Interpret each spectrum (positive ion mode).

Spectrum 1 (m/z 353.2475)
{"mz": [59.0496, 81.0700, 87.0441, 95.0854, 103.0753, 107.0854, 109.1011, 119.0853, 121.1010, 123.0439, 123.1166, 135.1168, 137.0596, 147.0439, 149.0596, 149.1323, 161.0597, 161.1324, 163.0754, 163.1481, 175.1479, 189.0905, 215.1072, 217.1942, 229.1220, 229.1944, 231.2107, 353.2475], "RelativeIntensity": [10, 14, 7, 28, 58, 15, 44, 12, 18, 100, 15, 8, 10, 12, 12, 10, 19, 9, 14, 8, 14, 13, 7, 9, 9, 8, 22, 48], "label": ["C3H7O+", "C6H9+", "C4H7O2+", "C7H11+", "C5H11O2+", "C8H11+", "C8H13+", "C9H11+", "C9H13+", "C7H7O2+", "C9H15+", "C10H15+", "C8H9O2+", "C9H7O2+", "C9H9O2+", "C11H17+", "C10H9O2+", "C12H17+", "C10H11O2+", "C12H19+", "C13H19+", "C12H13O2+", "C14H15O2+", "C16H25+", "C15H17O2+", "C17H25+", "C17H27+", "C24H33O2+ (precursor)"]}
Interpretation: Ion formula C24H33O2+; adduct and structure open. Confidence 0.99. Observed at 4.0 min.

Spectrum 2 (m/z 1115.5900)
{"mz": [163.1481, 191.1796, 192.1831, 471.3230, 472.3264, 489.3340, 490.3346], "RelativeIntensity": [8, 9, 5, 100, 15, 31, 5], "label": ["C12H19+", "C14H23+", "", "C31H44NaO2+", "", "", ""]}
Interpretation: C62H92NaO12S2+; most likely C31H46O6S as [2M+Na]+. No structure assigned. Likely class: Prenol lipids. This ion alone may not settle the call. Confidence 0.91. Observed at 4.0 min.

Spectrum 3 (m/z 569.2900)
{"mz": [81.0703, 95.0859, 109.1013, 123.0441, 149.1330, 163.0755, 163.1479, 191.1798, 471.3231, 472.3271, 489.3337, 490.3361], "RelativeIntensity": [4, 6, 4, 5, 4, 4, 10, 6, 100, 17, 48, 8], "label": ["C6H9+", "C7H11+", "C8H13+", "C7H7O2+", "C11H17+", "C10H11O2+", "C12H19+", "C14H23+", "C31H44NaO2+ loss of H2O4S", "", "C31H46NaO3+ loss of SO3", ""]}
Interpretation: C31H46NaO6S+; most likely C31H46O6S as [M+Na]+. No structure assigned. Likely class: Prenol lipids. Confidence 0.97. Observed at 4.0 min.

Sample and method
Source given for the study: environmental samples
Mass spectrometer: Q Exactive
Preparation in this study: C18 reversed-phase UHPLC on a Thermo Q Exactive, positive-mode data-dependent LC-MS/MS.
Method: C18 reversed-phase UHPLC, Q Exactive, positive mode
Data set: EMP 500 Metabolomics
